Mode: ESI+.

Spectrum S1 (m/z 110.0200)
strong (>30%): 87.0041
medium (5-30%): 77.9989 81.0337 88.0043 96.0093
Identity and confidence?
Unknown. Retention 3.5 min.

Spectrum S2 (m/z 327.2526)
strong (>30%): 89.0598 133.0860
medium (5-30%): 67.0546 [C5H7+] 73.0287 [C3H5O2+] 81.0701 [C6H9+] 93.0700 [C7H9+] 95.0855 [C7H11+] 99.0441 [C5H7O2+] 107.0856 [C8H11+] 109.1012 [C8H13+] 121.1013 [C9H13+] 125.0962 [C8H13O+] 277.2160 [C18H29O2+ loss of CH6O2] 283.1745
Which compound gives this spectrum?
C19H35O4+; most likely C19H34O4 as [M+H]+. No structure assigned. Confidence 0.92. Retention 3.6 min.

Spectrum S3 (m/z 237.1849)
strong (>30%): 71.0495 [C4H7O+] 127.1118 [C8H15O+] 133.1013 [C10H13+] 151.1118 [C10H15O+ loss of C5H10O]
medium (5-30%): 69.0338 [C4H5O+] 81.0701 [C6H9+] 107.0856 [C8H11+] 109.0648 [C7H9O+] 109.1012 [C8H13+] 123.1168 [C9H15+] 143.1066 [C8H15O2+ loss of C7H10] 145.1012 155.1068 [C9H15O2+ loss of C6H10] 237.1833 [C15H25O2+ (precursor)]
What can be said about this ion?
Composition C15H25O2+; not identified further. Confidence 1.00. Retention 3.6 min.

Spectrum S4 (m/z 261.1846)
strong (>30%): 81.0700 [C6H9+] 105.0700 [C8H9+] 119.0856 [C9H11+] 121.1012 [C9H13+] 145.1013 [C11H13+] 147.1169 [C11H15+] 261.1848 [C17H25O2+ (precursor)]
medium (5-30%): 93.0699 [C7H9+] 95.0858 [C7H11+] 107.0857 [C8H11+] 109.1011 [C8H13+] 133.1012 [C10H13+] 159.1167 [C12H15+] 161.1326 [C12H17+]
Best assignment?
Composition C17H25O2+; not identified further. Confidence 1.00. Retention 3.6 min.

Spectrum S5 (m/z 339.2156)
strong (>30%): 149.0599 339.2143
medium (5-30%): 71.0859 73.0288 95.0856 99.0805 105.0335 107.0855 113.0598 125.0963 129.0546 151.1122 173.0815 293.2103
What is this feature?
No confident match or formula. Retention 3.6 min.

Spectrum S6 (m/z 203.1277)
strong (>30%): 97.1012 [C7H13+] 125.0962 [C8H13O+ loss of C2H6O3]
medium (5-30%): 55.0547 [C4H7+] 60.0449 67.0545 [C5H7+] 69.0338 [C4H5O+] 79.0544 [C6H7+] 83.0857 [C6H11+] 93.0699 [C7H9+] 107.0855 [C8H11+ loss of C2H8O4] 114.0551 135.0804 [C9H11O+ loss of CH8O3] 153.0910 [C9H13O2+ loss of CH6O2] 203.1277 [C10H19O4+ (precursor)]
Annotation?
Composition C10H19O4+; not identified further. May be an in-source fragment. Confidence 1.00. Retention 3.6 min.

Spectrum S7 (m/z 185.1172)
strong (>30%): 55.0547 [C4H7+] 83.0856 [C6H11+] 97.1012 [C7H13+ loss of C3H4O3] 107.0855 [C8H11+ loss of C2H6O3] 125.0961 [C8H13O+ loss of C2H4O2]
medium (5-30%): 67.0546 [C5H7+] 69.0338 [C4H5O+] 69.0702 [C5H9+] 79.0544 [C6H7+] 81.0700 [C6H9+] 84.9598 85.0284 93.0699 [C7H9+ loss of C3H8O3] 135.0804 [C9H11O+ loss of CH6O2]
Which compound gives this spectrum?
Level 3: related to the [M+H-H2O]+ ion of Azelaic acid, O=C(O)CCCCCCCC(=O)O, with +CH2 (+14.0157 Da). That gives C10H17O3+. Reads as one more CH2 (methylated form or homolog). The formula is firmer than the structure. Retention 3.6 min.

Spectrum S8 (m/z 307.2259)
strong (>30%): 83.0857 [C6H11+] 87.0441 [C4H7O2+] 93.0698 [C7H9+] 95.0856 [C7H11+] 107.0854 [C8H11+] 109.1012 [C8H13+] 119.0856 [C9H11+] 127.1117 [C8H15O+] 135.0804 [C9H11O+] 147.1168 [C11H15+] 153.0911 [C9H13O2+] 189.1277 [C13H17O+] 207.1380 [C13H19O2+] 289.2161 [C19H29O2+ loss of H2O]
Which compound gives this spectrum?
Composition C19H31O3+; not identified further. Confidence 1.00. Retention 3.7 min.

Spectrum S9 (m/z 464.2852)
strong (>30%): 97.1012 [C7H13+] 125.0961 [C8H13O+] 189.1122 [C9H17O4+] 227.1279 [C12H19O4+] 245.1382 [C12H21O5+] 429.2486 [C22H37O8+ loss of H2O + NH3]
medium (5-30%): 55.0547 [C4H7+] 83.0856 [C6H11+] 107.0855 [C8H11+] 135.0803 [C9H11O+] 153.0909 [C9H13O2+] 171.1021 [C9H15O3+] 203.1274 [C10H19O4+] 259.1536 [C13H23O5+]
Annotation?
C22H42NO9+; most likely C22H38O9 as [M+NH4]+. No structure assigned. Confidence 0.98. Retention 3.7 min.
Ranked candidates for C22H38O9 [M+NH4]+: COC(=O)CCCCCCCC(=O)OCC(O)COC(=O)CCCCCCCC(=O)O (in silico), p=0.05; COC(=O)CCCCCCCC(=O)OC(CO)COC(=O)CCCCCCCC(=O)O (in silico), p=0.04; COC(=O)CCCCCCCC(=O)OCC(CO)OC(=O)CCCCCCCC(=O)O (in silico), p=0.04; none of these, p=0.87

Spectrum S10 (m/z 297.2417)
strong (>30%): 67.0545 [C5H7+] 81.0700 [C6H9+] 87.0441 [C4H7O2+] 95.0855 [C7H11+] 109.1012 [C8H13+] 279.2315 [C18H31O2+ loss of H2O]
medium (5-30%): 69.0701 [C5H9+] 93.0699 [C7H9+] 99.0804 [C6H11O+] 107.0855 [C8H11+] 121.1012 [C9H13+] 123.1167 [C9H15+] 135.1167 [C10H15+] 261.2214 [C18H29O+ loss of 2 H2O]
Annotation?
C18H33O3+; most likely C18H32O3 as [M+H]+. No structure assigned. Confidence 0.83. Retention 3.7 min.

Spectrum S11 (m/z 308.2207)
strong (>30%): 109.1012 [C8H13+] 127.1117 [C8H15O+] 134.0963 [C9H12N+] 209.1536 [C13H21O2+ loss of C5H9NO] 227.1644 [C13H23O3+ loss of C5H7N] 276.1956 [C17H26NO2+ loss of CH4O] 308.2213 [C18H30NO3+ (precursor)]
medium (5-30%): 81.0699 [C6H9+] 87.0441 [C4H7O2+] 93.0698 [C7H9+] 95.0856 [C7H11+] 123.0803 [C8H11O+] 125.0961 [C8H13O+] 151.1119 [C10H15O+]
What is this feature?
Composition C18H30NO3+; not identified further. Confidence 0.99. Retention 3.7 min.

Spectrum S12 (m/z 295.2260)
strong (>30%): 57.0703 [C4H9+] 67.0545 [C5H7+] 71.0858 [C5H11+] 81.0700 [C6H9+] 93.0699 [C7H9+] 95.0855 [C7H11+] 99.0804 [C6H11O+] 107.0855 [C8H11+] 109.1013 [C8H13+] 121.1013 [C9H13+] 125.0961 [C8H13O+] 137.0961 [C9H13O+] 151.1118 [C10H15O+] 277.2156 [C18H29O2+ loss of H2O]
Best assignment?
Composition C18H31O3+; not identified further. Confidence 1.00. Retention 3.7 min.

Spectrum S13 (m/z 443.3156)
strong (>30%): 73.0286 [C3H5O2+] 89.0597 443.3156 [C28H43O4+ (precursor)]
medium (5-30%): 93.0699 [C7H9+] 95.0855 [C7H11+] 107.0855 [C8H11+] 109.1012 [C8H13+] 121.1012 [C9H13+] 127.1117 [C8H15O+] 133.0860 135.1168 [C10H15+] 203.1434 [C14H19O+] 217.1590 [C15H21O+] 425.3045 [C28H41O3+ loss of H2O]
What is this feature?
Composition C28H43O4+; not identified further. Confidence 1.00. Retention 3.7 min.

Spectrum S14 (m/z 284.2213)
strong (>30%): 89.0598 256.2272 [C15H30NO2+ loss of CO] 284.2218 [C16H30NO3+ (precursor)]
medium (5-30%): 73.0287 [C3H5O2+] 133.0860 238.2168 [C15H28NO+ loss of CH2O2] 239.1491 266.2113 [C16H28NO2+ loss of H2O]
weak (<5%): 69.0702 [C5H9+] 95.0857 [C7H11+] 100.1122 [C6H14N+] 112.1121 [C7H14N+] 248.2010 [C16H26NO+ loss of 2 H2O] 257.2304
What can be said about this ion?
Composition C16H30NO3+; not identified further. Confidence 0.97. Retention 3.8 min.

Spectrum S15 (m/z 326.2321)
strong (>30%): 89.0598 95.0856 [C7H11+] 98.0965 [C6H12N+] 133.0860 140.1071 [C8H14NO+] 326.2326 [C18H32NO4+ (precursor)]
medium (5-30%): 81.0701 [C6H9+] 87.0442 [C4H7O2+] 96.0807 [C6H10N+] 99.0805 [C6H11O+] 122.0965 [C8H12N+] 123.0805 [C8H11O+] 141.0912 [C8H13O2+] 308.2226 [C18H30NO3+ loss of H2O]
Best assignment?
Composition C18H32NO4+; not identified further. Confidence 0.99. Retention 3.8 min.

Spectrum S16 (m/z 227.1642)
strong (>30%): 67.0546 [C5H7+] 69.0702 [C5H9+] 81.0701 [C6H9+] 83.0857 [C6H11+] 93.0699 [C7H9+] 97.0649 [C6H9O+] 107.0856 [C8H11+] 109.1012 [C8H13+] 149.1326 [C11H17+ loss of C2H6O3]
medium (5-30%): 55.0547 [C4H7+] 95.0855 [C7H11+] 121.1012 [C9H13+] 135.1168 [C10H15+ loss of C3H8O3] 167.1431 [C11H19O+ loss of C2H4O2]
Best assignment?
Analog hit: Dodecanedioic acid | O=C(O)CCCCCCCCCCC(=O)O | [M+H-H2O]+ | delta +14.0157 | +CH2. That gives C13H23O3+. Likely change: one more CH2 (methylated form or homolog). The scaffold is a hypothesis. May be an in-source fragment of S11. Retention 3.8 min.

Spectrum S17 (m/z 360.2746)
strong (>30%): 81.0337 [C5H5O+] 83.0857 [C6H11+] 109.1012 [C8H13+] 125.0962 [C8H13O+] 163.1119 [C11H15O+] 173.1175 [C9H17O3+] 193.1224 [C12H17O2+] 211.1330 225.1485 275.2002 [C18H27O2+ loss of CH11NO3] 293.2108 [C18H29O3+ loss of CH9NO2] 325.2372 [C19H33O4+ loss of H2O + NH3]
medium (5-30%): 99.0805 [C6H11O+] 307.2260 [C19H31O3+ loss of 2 H2O + NH3]
What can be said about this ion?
C19H38NO5+; most likely C19H34O5 as [M+NH4]+. No structure assigned. Confidence 0.99. Retention 3.8 min.

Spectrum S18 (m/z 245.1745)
strong (>30%): 149.1326 [C11H17+ loss of C2H8O4] 167.1431 [C11H19O+ loss of C2H6O3] 245.1745 [C13H25O4+ (precursor)]
medium (5-30%): 67.0546 [C5H7+] 69.0702 [C5H9+] 81.0700 [C6H9+] 83.0857 [C6H11+] 93.0699 [C7H9+] 95.0856 [C7H11+] 97.0649 [C6H9O+] 107.0855 [C8H11+] 121.1012 [C9H13+] 159.1170 [C12H15+ loss of CH10O4] 177.1275 [C12H17O+ loss of CH8O3]
Which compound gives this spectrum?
C13H25O4+; most likely C13H24O4 as [M+H]+. No structure assigned. Confidence 0.98. Retention 3.8 min.
Ranked candidates for C13H24O4 [M+H]+: 12-methoxy-12-oxododecanoic acid, COC(=O)CCCCCCCCCCC(=O)O, p=0.16; Brassylic acid, O=C(O)CCCCCCCCCCCC(=O)O, p=0.03; none of these, p=0.81

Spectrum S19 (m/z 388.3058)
strong (>30%): 89.0598 133.0860
medium (5-30%): 59.0497 [C3H7O+] 81.0701 [C6H9+] 87.0441 [C4H7O2+] 93.0700 [C7H9+] 107.0855 [C8H11+] 111.0806 [C7H11O+] 177.1123 371.2277
weak (<5%): 91.0541 [C7H7+] 125.0960 [C8H13O+]
What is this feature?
C21H42NO5+; most likely C21H38O5 as [M+NH4]+. No structure assigned. Confidence 0.93. Retention 3.8 min.

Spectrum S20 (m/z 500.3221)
strong (>30%): 167.1067 [C10H15O2+] 183.1017 [C10H15O3+] 195.1017 [C11H15O3+] 277.1796 [C17H25O3+] 295.1899 [C17H27O4+]
medium (5-30%): 125.0962 [C8H13O+] 133.1013 [C10H13+] 145.1013 [C11H13+] 149.0962 [C10H13O+] 151.1118 [C10H15O+] 153.0912 [C9H13O2+] 165.0911 [C10H13O2+] 213.1120 [C11H17O4+] 259.1692 [C17H23O2+]
Identity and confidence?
C26H46NO8+; most likely C26H42O8 as [M+NH4]+. No structure assigned. Confidence 0.95. Retention 3.8 min.

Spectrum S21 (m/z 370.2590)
strong (>30%): 89.0598 133.0860 342.2643 [C19H36NO4+ loss of CO] 370.2592 [C20H36NO5+ (precursor)]
medium (5-30%): 81.0700 [C6H9+] 87.0442 [C4H7O2+] 95.0855 [C7H11+] 125.0960 [C8H13O+] 177.1122 184.1339 [C10H18NO2+] 320.2233 [C19H30NO3+ loss of CH6O2] 324.2534 [C19H34NO3+ loss of CH2O2] 338.2332 [C19H32NO4+ loss of CH4O] 352.2488 [C20H34NO4+ loss of H2O]
Annotation?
Composition C20H36NO5+; not identified further. Confidence 1.00. Retention 3.8 min.

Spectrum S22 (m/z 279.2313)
strong (>30%): 67.0546 [C5H7+] 71.0858 [C5H11+] 81.0700 [C6H9+] 95.0855 [C7H11+] 99.0804 [C6H11O+] 109.1013 [C8H13+] 113.0963 [C7H13O+] 279.2319 [C18H31O2+ (precursor)]
medium (5-30%): 85.1013 [C6H13+] 93.0700 [C7H9+] 107.0856 [C8H11+] 121.1011 [C9H13+] 133.1012 [C10H13+] 147.1166 [C11H15+]
Which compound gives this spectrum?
Composition C18H31O2+; not identified further. Confidence 1.00. Retention 3.9 min.

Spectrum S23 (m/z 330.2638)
strong (>30%): 67.0546 [C5H7+] 81.0701 [C6H9+] 83.0856 [C6H11+] 89.0599 93.0700 [C7H9+] 95.0856 [C7H11+] 97.1013 [C7H13+] 107.0856 [C8H11+] 109.1013 [C8H13+] 121.1012 [C9H13+] 125.0963 [C8H13O+] 133.1010 [C10H13+] 189.1119 [C9H17O4+] 277.2163 [C18H29O2+ loss of 2 H2O + NH3]
Annotation?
Composition C18H36NO4+; not identified further. Confidence 1.00. Retention 3.9 min.

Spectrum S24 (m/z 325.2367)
strong (>30%): 67.0546 [C5H7+] 71.0859 [C5H11+] 81.0701 [C6H9+] 87.0442 [C4H7O2+] 93.0700 [C7H9+] 95.0856 [C7H11+] 99.0805 [C6H11O+] 107.0857 [C8H11+] 109.1012 [C8H13+] 119.0857 [C9H11+] 121.1013 [C9H13+] 125.0961 [C8H13O+] 137.0962 [C9H13O+] 325.2352 [C19H33O4+ (precursor)]
Annotation?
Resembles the [M+H]+ spectrum of FA 18:3;O (m/z 295.2268); the precursor differs by +CH2O. Ion C19H33O4+, neutral C19H32O4. The scaffold is a hypothesis. Retention 3.9 min.

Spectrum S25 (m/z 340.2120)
strong (>30%): 57.0704 [C4H9+] 81.0701 [C6H9+] 85.0649 [C5H9O+] 95.0855 [C7H11+] 107.0855 [C8H11+] 109.1013 [C8H13+] 125.0959 [C8H13O+] 149.0598 [C9H9O2+] 153.0913 [C9H13O2+] 221.1174 [C13H17O3+] 259.1686 [C17H23O2+ loss of CH7NO3] 287.1638 [C18H23O3+ loss of 2 H2O + NH3] 305.1746 [C18H25O4+ loss of H2O + NH3] 323.1857 [C18H27O5+ loss of NH3]
What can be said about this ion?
C18H30NO5+; most likely C18H26O5 as [M+NH4]+. No structure assigned. Confidence 0.95. Retention 3.9 min.

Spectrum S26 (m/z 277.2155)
strong (>30%): 81.0700 [C6H9+] 93.0699 [C7H9+] 107.0856 [C8H11+] 121.1012 [C9H13+] 135.1168 [C10H15+] 277.2159 [C18H29O2+ (precursor)]
medium (5-30%): 67.0546 [C5H7+] 69.0702 [C5H9+] 79.0544 [C6H7+] 95.0856 [C7H11+] 119.0856 [C9H11+] 133.1011 [C10H13+] 147.1167 [C11H15+] 149.1327 [C11H17+]
Identity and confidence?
Composition C18H29O2+; not identified further. Confidence 1.00. Possibly an in-source product of S23. Retention 3.9 min.

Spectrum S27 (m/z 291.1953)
strong (>30%): 57.0704 [C4H9+] 85.0649 [C5H9O+] 273.1849 [C18H25O2+ loss of H2O] 291.1947 [C18H27O3+ (precursor)]
medium (5-30%): 81.0701 [C6H9+] 93.0699 [C7H9+] 95.0856 [C7H11+] 109.1014 [C8H13+] 121.1012 [C9H13+] 135.1169 [C10H15+] 137.0960 [C9H13O+] 163.1121 [C11H15O+] 207.1381 [C13H19O2+ loss of C5H8O] 259.1733
Which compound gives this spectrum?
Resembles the [M+H]+ spectrum of FA 18:4 (m/z 277.2162); the precursor differs by +O -H2. Formula C18H26O3, [M+H]+. Treat the relationship as a lead only. Retention 3.9 min.

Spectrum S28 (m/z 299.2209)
strong (>30%): 263.2005 [C17H27O2+ loss of 2 H2O] 281.2108 [C17H29O3+ loss of H2O]
medium (5-30%): 67.0546 [C5H7+] 71.0859 [C5H11+] 87.0442 [C4H7O2+] 89.0598 93.0700 [C7H9+] 95.0855 [C7H11+] 99.0805 [C6H11O+] 109.1012 [C8H13+] 133.0861 137.0962 [C9H13O+] 151.1119 [C10H15O+] 283.1747
Annotation?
C17H31O4+; most likely C17H30O4 as [M+H]+. No structure assigned. Confidence 0.84. Retention 3.9 min.

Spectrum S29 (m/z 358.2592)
strong (>30%): 71.0494 [C4H7O+] 81.0700 [C6H9+] 93.0699 [C7H9+] 95.0855 [C7H11+] 99.0441 [C5H7O2+] 99.0804 [C6H11O+] 107.0856 [C8H11+] 109.1012 [C8H13+] 121.1012 [C9H13+] 125.0962 [C8H13O+] 135.0806 [C9H11O+] 273.1846 [C18H25O2+ loss of CH11NO3] 291.1946 [C18H27O3+ loss of CH9NO2] 305.2109 [C19H29O3+ loss of 2 H2O + NH3]
What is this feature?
C19H36NO5+; most likely C19H32O5 as [M+NH4]+. No structure assigned. Confidence 0.96. Retention 4.0 min.

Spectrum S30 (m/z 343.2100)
strong (>30%): 67.0546 [C5H7+] 87.0441 [C4H7O2+] 89.0598 [C4H9O2+] 95.0855 [C7H11+] 109.1012 [C8H13+] 125.0962 [C8H13O+] 133.0861 [C6H13O3+] 133.1012 [C10H13+] 137.0961 [C9H13O+] 155.1068 [C9H15O2+] 189.1122 [C9H17O4+] 227.1279 [C12H19O4+]
medium (5-30%): 81.0701 [C6H9+] 93.0698 [C7H9+]
Annotation?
C18H31O6+; most likely C18H30O6 as [M+H]+. No structure assigned. Confidence 0.93. Retention 4.0 min.

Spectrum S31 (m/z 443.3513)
strong (>30%): 73.0287 [C3H5O2+] 89.0598 95.0855 [C7H11+] 107.0856 [C8H11+] 109.1012 [C8H13+] 119.0856 [C9H11+] 121.1012 [C9H13+] 133.0861 133.1013 [C10H13+] 149.1326 [C11H17+] 177.1639 [C13H21+] 189.1637 [C14H21+] 425.3435 [C29H45O2+ loss of H2O]
medium (5-30%): 147.1167 [C11H15+]
What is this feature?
Composition C29H47O3+; not identified further. Confidence 1.00. Retention 4.0 min.

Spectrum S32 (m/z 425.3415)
strong (>30%): 81.0701 [C6H9+] 93.0698 [C7H9+] 95.0855 [C7H11+] 99.0441 [C5H7O2+] 107.0855 [C8H11+] 109.1013 [C8H13+] 119.0858 [C9H11+] 121.1012 [C9H13+] 125.0962 [C8H13O+] 133.1012 [C10H13+] 135.1167 [C10H15+] 147.1170 [C11H15+] 149.1327 [C11H17+] 159.1173 [C12H15+]
Best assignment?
Composition C29H45O2+; not identified further. Confidence 1.00. Retention 4.0 min.

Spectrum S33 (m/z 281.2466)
strong (>30%): 55.0547 [C4H7+] 57.0704 [C4H9+] 69.0702 [C5H9+] 71.0858 [C5H11+] 81.0700 [C6H9+] 83.0856 [C6H11+] 87.0442 [C4H7O2+] 95.0855 [C7H11+] 97.1012 [C7H13+] 109.1012 [C8H13+] 111.1169 [C8H15+] 121.1012 [C9H13+] 133.1012 [C10H13+] 147.1167 [C11H15+]
Which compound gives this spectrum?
Composition C18H33O2+; not identified further. Likely class: Fatty Acyls. Confidence 1.00. Retention 4.1 min.

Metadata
Source given for the study: environmental samples
Mass spectrometer: Q Exactive
Preparation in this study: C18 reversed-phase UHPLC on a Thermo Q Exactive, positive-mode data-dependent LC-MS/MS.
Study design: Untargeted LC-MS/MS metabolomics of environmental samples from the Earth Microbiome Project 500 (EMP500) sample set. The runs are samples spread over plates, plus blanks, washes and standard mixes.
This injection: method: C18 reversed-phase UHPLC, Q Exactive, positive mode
Data set: EMP 500 Metabolomics
Tags: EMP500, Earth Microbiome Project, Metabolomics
